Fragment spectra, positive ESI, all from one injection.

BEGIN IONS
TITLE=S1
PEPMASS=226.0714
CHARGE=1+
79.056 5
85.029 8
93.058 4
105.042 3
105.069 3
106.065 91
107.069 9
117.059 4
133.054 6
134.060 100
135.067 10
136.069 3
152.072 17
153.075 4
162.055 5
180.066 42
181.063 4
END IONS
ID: Likely formula C10H11NO5 ([M+H]+, ion C10H12NO5+). RT = 105 s.
Fragment ions: 180.066 C9H10NO3+ loss of CH2O2 | 162.055 C9H8NO2+ loss of CH2O2 + H2O | 134.060 C8H8NO+ loss of C2H4O4 | 106.065 C7H8N+ | 85.029 C4H5O2+

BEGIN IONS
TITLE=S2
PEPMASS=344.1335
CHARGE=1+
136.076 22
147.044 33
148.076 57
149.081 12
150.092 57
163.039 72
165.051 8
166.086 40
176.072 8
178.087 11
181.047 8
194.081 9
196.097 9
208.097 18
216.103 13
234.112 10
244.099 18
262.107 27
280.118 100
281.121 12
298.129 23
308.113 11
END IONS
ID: Likely formula C15H21NO8 ([M+H]+, ion C15H22NO8+). Class: Carboxylic acids and derivatives. RT = 75 s.
Ranked candidates for C15H21NO8 [M+H]+: N-(1-deoxy-fructopyranos-1-yl)-tyrosine betaine, O=C(O)C(Cc1ccc(O)cc1)NCC1(O)OCC(O)C(O)C1O 0.08 | O=C(O)C(Cc1ccc(O)cc1)NCC(=O)C(O)C(O)C(O)CO 0.08 | not listed 0.84
Fragment ions: 308.113 C15H18NO6+ loss of 2 H2O | 298.129 C14H20NO6+ loss of CH2O2 | 280.118 C14H18NO5+ loss of CH2O2 + H2O | 262.107 C14H16NO4+ loss of CH6O4 | 234.112 C13H16NO3+ | 208.097 C11H14NO3+ | 196.097 C10H14NO3+ | 194.081 C10H12NO3+ | 178.087 C10H12NO2+ | 176.072 C10H10NO2+ | 166.086 C9H12NO2+ | 163.039 C9H7O3+ | 150.092 C9H12NO+ | 148.076 C9H10NO+ | 147.044 C9H7O2+ | 136.076 C8H10NO+

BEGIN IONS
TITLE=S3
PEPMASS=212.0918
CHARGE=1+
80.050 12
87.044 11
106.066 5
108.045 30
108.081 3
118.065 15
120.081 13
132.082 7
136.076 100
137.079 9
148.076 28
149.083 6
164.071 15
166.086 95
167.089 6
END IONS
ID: Likely formula C10H13NO4 ([M+H]+, ion C10H14NO4+). RT = 150 s.
Ranked candidates for C10H13NO4 [M+H]+: 4-[2-formyl-5-(hydroxymethyl)pyrrol-1-yl]butanoic acid, O=Cc1ccc(CO)n1CCCC(=O)O 0.33 | 2-[2-formyl-5-(hydroxymethyl)pyrrol-1-yl]butanoic acid, CCC(C(=O)O)n1c(C=O)ccc1CO 0.04 | not listed 0.63
Fragment ions: 166.086 C9H12NO2+ loss of CH2O2 | 164.071 C9H10NO2+ loss of CH4O2 | 148.076 C9H10NO+ loss of CH2O2 + H2O | 136.076 C8H10NO+ loss of C2H4O3 | 132.082 C9H10N+ loss of CH4O4 | 120.081 C8H10N+ loss of C2H4O4 | 118.065 C8H8N+ loss of C2H6O4 | 108.045 C6H6NO+ | 106.066 C7H8N+ | 87.044 C4H7O2+ | 80.050 C5H6N+

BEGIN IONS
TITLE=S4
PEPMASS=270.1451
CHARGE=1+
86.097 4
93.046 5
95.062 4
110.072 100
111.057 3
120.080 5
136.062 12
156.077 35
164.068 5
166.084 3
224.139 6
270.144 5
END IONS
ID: Likely formula C12H19N3O4 ([M+H]+, ion C12H20N3O4+). Class: Carboxylic acids and derivatives. RT = 42 s.
Ranked candidates for C12H19N3O4 [M+H]+: O=C(CCCCCO)NC(Cc1cnc[nH]1)C(=O)O (in silico) 0.16 | not listed 0.84
Fragment ions: 270.144 C12H20N3O4+ precursor | 224.139 C11H18N3O2+ loss of CH2O2 | 156.077 C6H10N3O2+ | 120.080 C8H10N+ | 110.072 C5H8N3+ | 93.046 C5H5N2+

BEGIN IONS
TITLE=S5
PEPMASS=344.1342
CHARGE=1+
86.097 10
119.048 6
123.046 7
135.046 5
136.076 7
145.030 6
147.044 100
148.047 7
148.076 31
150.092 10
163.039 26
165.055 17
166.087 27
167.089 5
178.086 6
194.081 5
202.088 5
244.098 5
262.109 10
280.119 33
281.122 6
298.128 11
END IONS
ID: The ion is C15H22NO8+. Class: Carboxylic acids and derivatives. RT = 116 s.
Fragment ions: 298.128 C14H20NO6+ loss of CH2O2 | 280.119 C14H18NO5+ loss of CH2O2 + H2O | 244.098 C14H14NO3+ | 194.081 C10H12NO3+ | 178.086 C10H12NO2+ | 166.087 C9H12NO2+ | 165.055 C9H9O3+ | 163.039 C9H7O3+ | 148.076 C9H10NO+ | 147.044 C9H7O2+ | 136.076 C8H10NO+ | 86.097 C5H12N+

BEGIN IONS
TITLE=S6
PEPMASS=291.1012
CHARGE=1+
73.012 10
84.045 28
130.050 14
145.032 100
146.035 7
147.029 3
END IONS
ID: The ion is C11H19N2O5S+. Class: Carboxylic acids and derivatives. RT = 46 s.
Fragment ions: 145.032 C6H9O2S+ | 130.050 C5H8NO3+ | 84.045 C4H6NO+ | 73.012 C3H5S+

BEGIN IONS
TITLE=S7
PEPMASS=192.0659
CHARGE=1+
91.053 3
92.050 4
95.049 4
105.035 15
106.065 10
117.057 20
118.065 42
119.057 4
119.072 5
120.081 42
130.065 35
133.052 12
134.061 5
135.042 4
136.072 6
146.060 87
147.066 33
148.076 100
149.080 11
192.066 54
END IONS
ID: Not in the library, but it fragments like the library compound (O=C(O)c1ccc(O)c2ncccc12) offset by +2.0157 = +H2. 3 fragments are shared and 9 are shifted. Likely C10H9NO3, observed as [M+H]+. Treat the relationship as a lead only. RT = 55 s.
Fragment ions: 192.066 C10H10NO3+ precursor | 148.076 C9H10NO+ loss of CO2 | 146.060 C9H8NO+ loss of CH2O2 | 134.061 C8H8NO+ loss of C2H2O2 | 130.065 C9H8N+ loss of CH2O3 | 120.081 C8H10N+ loss of C2O3 | 118.065 C8H8N+ loss of C2H2O3 | 117.057 C8H7N+• | 106.065 C7H8N+ loss of C3H2O3 | 95.049 C6H7O+ loss of C4H3NO2

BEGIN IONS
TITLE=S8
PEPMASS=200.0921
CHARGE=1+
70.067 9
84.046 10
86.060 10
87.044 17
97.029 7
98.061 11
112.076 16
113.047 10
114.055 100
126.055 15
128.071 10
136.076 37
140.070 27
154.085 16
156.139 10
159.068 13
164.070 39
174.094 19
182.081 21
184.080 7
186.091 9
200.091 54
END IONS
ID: The ion is C9H14NO4+. RT = 33 s.
Fragment ions: 200.091 C9H14NO4+ precursor | 182.081 C9H12NO3+ loss of H2O | 164.070 C9H10NO2+ loss of 2 H2O | 154.085 C8H12NO2+ loss of CH2O2 | 140.070 C7H10NO2+ loss of C2H4O2 | 136.076 C8H10NO+ loss of CH2O2 + H2O | 128.071 C6H10NO2+ loss of C3H4O2 | 126.055 C6H8NO2+ loss of C3H6O2 | 114.055 C5H8NO2+ loss of C4H6O2 | 112.076 C6H10NO+ loss of C3H4O3 | 98.061 C5H8NO+ | 97.029 C5H5O2+ | 87.044 C4H7O2+ | 86.060 C4H8NO+

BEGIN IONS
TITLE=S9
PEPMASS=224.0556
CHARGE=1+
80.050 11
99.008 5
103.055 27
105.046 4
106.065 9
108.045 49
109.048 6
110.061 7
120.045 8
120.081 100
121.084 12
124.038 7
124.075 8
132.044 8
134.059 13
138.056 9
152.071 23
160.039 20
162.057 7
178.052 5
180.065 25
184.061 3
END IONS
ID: Best ion formula, uncertain: C10H10NO5+. Another ion of the same compound would help confirm this. RT = 40 s.
Fragment ions: 180.065 C9H10NO3+ loss of CO2 | 160.039 C9H6NO2+ loss of CH2O2 + H2O | 152.071 C8H10NO2+ loss of C2O3 | 134.059 C8H8NO+ loss of C2H2O4 | 132.044 C8H6NO+ loss of C2H4O4 | 120.045 C7H6NO+ | 110.061 C6H8NO+ | 108.045 C6H6NO+ | 106.065 C7H8N+ | 103.055 C8H7+ | 99.008 C4H3O3+ | 80.050 C5H6N+

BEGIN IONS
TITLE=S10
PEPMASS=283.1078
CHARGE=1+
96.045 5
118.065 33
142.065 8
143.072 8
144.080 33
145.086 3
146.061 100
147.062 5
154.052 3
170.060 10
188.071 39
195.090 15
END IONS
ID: The ion is C16H15N2O3+. RT = 166 s.
Fragment ions: 188.071 C11H10NO2+ loss of C5H5NO | 170.060 C11H8NO+ | 146.061 C9H8NO+ | 144.080 C10H10N+ | 142.065 C10H8N+ | 118.065 C8H8N+ | 96.045 C5H6NO+

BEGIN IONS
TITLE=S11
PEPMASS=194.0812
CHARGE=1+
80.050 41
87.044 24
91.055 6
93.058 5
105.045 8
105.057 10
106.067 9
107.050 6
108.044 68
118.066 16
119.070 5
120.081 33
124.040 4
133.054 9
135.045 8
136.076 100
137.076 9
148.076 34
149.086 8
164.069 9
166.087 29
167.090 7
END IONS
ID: The ion is C10H12NO3+. RT = 149 s.
Fragment ions: 166.087 C9H12NO2+ loss of CO | 148.076 C9H10NO+ loss of CH2O2 | 136.076 C8H10NO+ loss of C2H2O2 | 135.045 C8H7O2+ loss of C2H5NO | 120.081 C8H10N+ loss of C2H2O3 | 118.066 C8H8N+ loss of C2H4O3 | 108.044 C6H6NO+ loss of C4H6O2 | 107.050 C7H7O+ loss of C3H5NO2 | 87.044 C4H7O2+ | 80.050 C5H6N+

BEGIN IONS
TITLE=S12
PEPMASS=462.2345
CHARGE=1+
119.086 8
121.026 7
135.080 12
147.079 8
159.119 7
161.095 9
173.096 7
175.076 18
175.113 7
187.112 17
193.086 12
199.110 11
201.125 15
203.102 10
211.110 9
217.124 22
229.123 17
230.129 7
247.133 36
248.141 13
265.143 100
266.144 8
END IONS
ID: Likely formula C21H32O10 ([M+NH4]+, ion C21H36NO10+). Class: Prenol lipids. RT = 119 s.
Ranked candidates for C21H32O10 [M+NH4]+: dihydrophaseic acid 4-O-glucoside, CC(C=CC1(O)C2(C)COC1(C)CC(OC1OC(CO)C(O)C(O)C1O)C2)=CC(=O)O 0.27 | CC1C2(OC3OC(CO)C(O)C(O)C3O)CC34CC(=O)OC3(CC(O)C4C)C1(C)CO2 0.05 | not listed 0.68
Fragment ions: 265.143 C15H21O4+ | 248.141 C15H20O3+• | 247.133 C15H19O3+ | 229.123 C15H17O2+ | 193.086 C11H13O3+ | 187.112 C13H15O+ | 175.076 C11H11O2+ | 173.096 C12H13O+ | 135.080 C9H11O+ | 119.086 C9H11+

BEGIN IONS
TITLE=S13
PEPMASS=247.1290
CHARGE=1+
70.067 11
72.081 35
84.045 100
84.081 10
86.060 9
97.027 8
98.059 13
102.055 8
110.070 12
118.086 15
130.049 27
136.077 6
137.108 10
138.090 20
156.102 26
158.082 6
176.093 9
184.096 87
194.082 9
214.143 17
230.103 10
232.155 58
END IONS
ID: Likely formula C10H18N2O5 ([M+H]+, ion C10H19N2O5+). Class: Carboxylic acids and derivatives. RT = 28 s.
Ranked candidates for C10H18N2O5 [M+H]+: gamma-glutamylvaline, CC(C)C(NC(=O)CCC(N)C(=O)O)C(=O)O 0.55 | 2-amino-5-[[(1S)-1-carboxybutyl]amino]-5-oxopentanoic acid, CCCC(NC(=O)CCC(N)C(=O)O)C(=O)O 0.04 | H-glu-val-oh, CC(C)C(NC(=O)C(N)CCC(=O)O)C(=O)O 0.03 | not listed 0.38
Fragment ions: 230.103 C10H16NO5+ loss of NH3 | 194.082 C10H12NO3+ loss of 2 H2O + NH3 | 184.096 C9H14NO3+ loss of CH5NO2 | 158.082 C7H12NO3+ loss of C3H7NO2 | 156.102 C8H14NO2+ loss of C2H5NO3 | 137.108 C8H13N2+ | 118.086 C5H12NO2+ | 102.055 C4H8NO2+ | 86.060 C4H8NO+ | 84.081 C5H10N+ | 84.045 C4H6NO+ | 72.081 C4H10N+

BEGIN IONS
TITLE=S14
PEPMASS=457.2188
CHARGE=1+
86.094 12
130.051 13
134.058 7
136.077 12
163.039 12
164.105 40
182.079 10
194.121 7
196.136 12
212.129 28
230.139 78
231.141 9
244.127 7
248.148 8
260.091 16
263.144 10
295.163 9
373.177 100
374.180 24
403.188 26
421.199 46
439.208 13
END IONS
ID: Likely formula C21H32N2O9 ([M+H]+, ion C21H33N2O9+). Class: Carboxylic acids and derivatives. RT = 82 s.
Fragment ions: 439.208 C21H31N2O8+ loss of H2O | 421.199 C21H29N2O7+ loss of 2 H2O | 373.177 C20H25N2O5+ loss of CH8O4 | 263.144 C19H19O+ | 230.139 C11H20NO4+ | 212.129 C11H18NO3+ | 163.039 C9H7O3+ | 136.077 C8H10NO+

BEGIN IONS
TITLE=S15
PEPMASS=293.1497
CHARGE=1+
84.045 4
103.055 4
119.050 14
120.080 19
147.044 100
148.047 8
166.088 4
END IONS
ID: Likely formula C15H20N2O4 ([M+H]+, ion C15H21N2O4+). Class: Cinnamic acids and derivatives. RT = 102 s.
Ranked candidates for C15H20N2O4 [M+H]+: NC(CCCCNC(=O)C=Cc1ccc(O)cc1)C(=O)O (in silico) 0.14 | not listed 0.86
Fragment ions: 147.044 C9H7O2+ | 120.080 C8H10N+ | 119.050 C8H7O+

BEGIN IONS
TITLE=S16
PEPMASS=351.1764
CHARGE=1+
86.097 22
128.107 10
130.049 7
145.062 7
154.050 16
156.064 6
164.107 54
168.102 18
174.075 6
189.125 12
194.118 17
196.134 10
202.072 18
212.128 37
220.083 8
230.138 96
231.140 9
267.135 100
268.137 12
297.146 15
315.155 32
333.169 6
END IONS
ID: Likely formula C14H26N2O8 ([M+H]+, ion C14H27N2O8+). Class: Carboxylic acids and derivatives. RT = 29 s.
Ranked candidates for C14H26N2O8 [M+H]+: CC(C)CC(NCC(=O)C(O)C(O)C(O)CO)C(=O)NCC(=O)O (in silico) 0.10 | CCC(C)C(NCC(=O)C(O)C(O)C(O)CO)C(=O)NCC(=O)O (in silico) 0.04 | not listed 0.86
Fragment ions: 315.155 C14H23N2O6+ loss of 2 H2O | 267.135 C13H19N2O4+ loss of CH8O4 | 230.138 C11H20NO4+ | 212.128 C11H18NO3+ | 202.072 C8H12NO5+ | 196.134 C11H18NO2+ | 194.118 C11H16NO2+ | 174.075 C7H12NO4+ | 168.102 C9H14NO2+ | 164.107 C10H14NO+ | 154.050 C7H8NO3+ | 130.049 C5H8NO3+ | 128.107 C7H14NO+ | 86.097 C5H12N+

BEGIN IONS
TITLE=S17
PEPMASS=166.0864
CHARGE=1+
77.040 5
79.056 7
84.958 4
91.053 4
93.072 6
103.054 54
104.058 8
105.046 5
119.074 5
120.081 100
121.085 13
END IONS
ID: The ion is C9H12NO2+. Possibly formed in the source. RT = 90 s.
Fragment ions: 120.081 C8H10N+ loss of CH2O2 | 103.054 C8H7+ loss of CH5NO2 | 91.053 C7H7+ loss of C2H5NO2 | 77.040 C6H5+ loss of C3H7NO2

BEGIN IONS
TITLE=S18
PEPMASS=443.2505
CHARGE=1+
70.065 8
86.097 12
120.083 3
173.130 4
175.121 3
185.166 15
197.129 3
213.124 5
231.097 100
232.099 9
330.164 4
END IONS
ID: Likely formula C20H34N4O7 ([M+H]+, ion C20H35N4O7+). RT = 86 s.
Ranked candidates for C20H34N4O7 [M+H]+: CCC(C)C(N)C(=O)NC(C(=O)N1CCCC1C(=O)NC(CC(=O)O)C(=O)O)C(C)C (in silico) 0.07 | CC(C)CC(N)C(=O)NC(C(=O)N1CCCC1C(=O)NC(CC(=O)O)C(=O)O)C(C)C (in silico) 0.06 | not listed 0.87
Fragment ions: 231.097 C9H15N2O5+ | 213.124 C10H17N2O3+ | 185.166 C10H21N2O+ | 86.097 C5H12N+ | 70.065 C4H8N+

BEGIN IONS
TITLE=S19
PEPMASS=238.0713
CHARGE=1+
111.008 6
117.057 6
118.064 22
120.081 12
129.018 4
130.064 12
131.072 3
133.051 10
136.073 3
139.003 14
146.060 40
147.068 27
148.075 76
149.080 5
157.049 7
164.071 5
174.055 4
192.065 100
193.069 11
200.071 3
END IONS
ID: The ion is C11H12NO5+. RT = 54 s.
Fragment ions: 192.065 C10H10NO3+ loss of CH2O2 | 174.055 C10H8NO2+ loss of CH2O2 + H2O | 164.071 C9H10NO2+ loss of C2H2O3 | 157.049 C7H9O4+ loss of C4H3NO | 148.075 C9H10NO+ loss of C2H2O4 | 147.068 C9H9NO+• | 146.060 C9H8NO+ loss of C2H4O4 | 133.051 C5H9O4+ | 130.064 C9H8N+ | 129.018 C5H5O4+ | 120.081 C8H10N+ | 118.064 C8H8N+ | 111.008 C5H3O3+

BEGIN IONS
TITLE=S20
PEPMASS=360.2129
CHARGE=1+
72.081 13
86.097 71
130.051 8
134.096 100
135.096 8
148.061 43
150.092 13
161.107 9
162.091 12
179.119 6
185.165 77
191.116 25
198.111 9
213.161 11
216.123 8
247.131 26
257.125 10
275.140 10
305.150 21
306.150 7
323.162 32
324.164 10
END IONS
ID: Likely formula C16H29N3O6 ([M+H]+, ion C16H30N3O6+). RT = 45 s.
Ranked candidates for C16H29N3O6 [M+H]+: Leu-Val-Glu, CC(C)CC(N)C(=O)NC(C(=O)NC(CCC(=O)O)C(=O)O)C(C)C 0.06 | Ile-Val-Glu, CCC(C)C(N)C(=O)NC(C(=O)NC(CCC(=O)O)C(=O)O)C(C)C 0.06 | not listed 0.88
Fragment ions: 275.140 C15H19N2O3+ loss of CH11NO3 | 247.131 C13H17N3O2+• | 216.123 C10H18NO4+ | 213.161 C11H21N2O2+ | 185.165 C10H21N2O+ | 179.119 C10H15N2O+ | 162.091 C10H12NO+ | 161.107 C10H13N2+ | 150.092 C9H12NO+ | 148.061 C5H10NO4+ | 134.096 C9H12N+ | 86.097 C5H12N+ | 72.081 C4H10N+

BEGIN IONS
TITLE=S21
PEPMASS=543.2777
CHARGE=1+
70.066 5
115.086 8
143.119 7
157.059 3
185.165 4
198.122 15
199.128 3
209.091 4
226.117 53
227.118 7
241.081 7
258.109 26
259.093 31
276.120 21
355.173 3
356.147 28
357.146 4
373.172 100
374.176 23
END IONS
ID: Likely formula C23H38N6O9 ([M+H]+, ion C23H39N6O9+). RT = 138 s.
Ranked candidates for C23H38N6O9 [M+H]+: CCC(C)C(NC(=O)CN)C(=O)N1CCCC1C(=O)NC(CCC(N)=O)C(=O)NC(CCC(=O)O)C(=O)O (in silico) 0.12 | CC(C)CC(NC(=O)CN)C(=O)N1CCCC1C(=O)NC(CCC(N)=O)C(=O)NC(CCC(=O)O)C(=O)O (in silico) 0.09 | not listed 0.79
Fragment ions: 373.172 C15H25N4O7+ | 276.120 C10H18N3O6+ | 259.093 C10H15N2O6+ | 258.109 C10H16N3O5+ | 226.117 C8H14N6O2+• | 198.122 C7H14N6O+• | 70.066 C4H8N+

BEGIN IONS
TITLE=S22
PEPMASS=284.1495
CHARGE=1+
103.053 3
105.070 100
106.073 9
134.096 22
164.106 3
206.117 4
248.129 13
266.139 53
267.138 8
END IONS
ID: Likely formula C14H21NO5 ([M+H]+, ion C14H22NO5+). RT = 44 s.
Ranked candidates for C14H21NO5 [M+H]+: 3,4,5,6-tetrahydroxy-2-(2-phenylethylamino)hexanal, O=CC(NCCc1ccccc1)C(O)C(O)C(O)CO 0.14 | OCC1OC(O)(CNCCc2ccccc2)C(O)C1O (in silico) 0.05 | OC1COC(O)(CNCCc2ccccc2)C(O)C1O (in silico) 0.05 | OCC1(O)OC(CNCCc2ccccc2)C(O)C1O 0.03 | not listed 0.73
Fragment ions: 266.139 C14H20NO4+ loss of H2O | 248.129 C14H18NO3+ loss of 2 H2O | 206.117 C12H16NO2+ loss of C2H6O3 | 134.096 C9H12N+ | 105.070 C8H9+

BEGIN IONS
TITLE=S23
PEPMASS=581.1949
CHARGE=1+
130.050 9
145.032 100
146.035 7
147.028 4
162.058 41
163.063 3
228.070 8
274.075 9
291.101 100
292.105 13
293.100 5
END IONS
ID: The ion is C22H37N4O10S2+. Class: Carboxylic acids and derivatives. RT = 49 s.
Fragment ions: 274.075 C11H16NO5S+ | 228.070 C10H14NO3S+ | 162.058 C6H12NO2S+ | 145.032 C6H9O2S+ | 130.050 C5H8NO3+

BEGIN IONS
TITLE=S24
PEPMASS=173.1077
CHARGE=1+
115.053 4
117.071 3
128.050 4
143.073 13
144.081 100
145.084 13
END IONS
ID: The ion is C11H13N2+. Class: Indoles and derivatives. RT = 142 s.
Fragment ions: 144.081 C10H10N+ loss of CH3N | 143.073 C10H9N+• | 128.050 C9H6N+ loss of C2H7N

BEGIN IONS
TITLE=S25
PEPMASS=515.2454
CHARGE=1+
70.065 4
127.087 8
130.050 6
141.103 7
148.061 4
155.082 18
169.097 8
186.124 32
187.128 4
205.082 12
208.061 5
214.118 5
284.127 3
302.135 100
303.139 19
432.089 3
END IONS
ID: Likely formula C21H34N6O9 ([M+H]+, ion C21H35N6O9+). Class: Carboxylic acids and derivatives. RT = 45 s.
Ranked candidates for C21H34N6O9 [M+H]+: CC(C)C(NC(=O)C(N)CC(N)=O)C(=O)N1CCCC1C(=O)NCC(=O)NC(CCC(=O)O)C(=O)O (in silico) 0.21 | not listed 0.79
Fragment ions: 302.135 C12H20N3O6+ | 208.061 C10H10NO4+ | 205.082 C7H13N2O5+ | 186.124 C8H16N3O2+ | 169.097 C8H13N2O2+ | 155.082 C7H11N2O2+ | 141.103 C7H13N2O+ | 130.050 C5H8NO3+ | 127.087 C6H11N2O+ | 70.065 C4H8N+

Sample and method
Source given for the study: food metagenome
MS platform: maXis
Run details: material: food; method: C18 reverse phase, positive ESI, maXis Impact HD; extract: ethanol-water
Study: GFOP - Food - Plate1-26;28
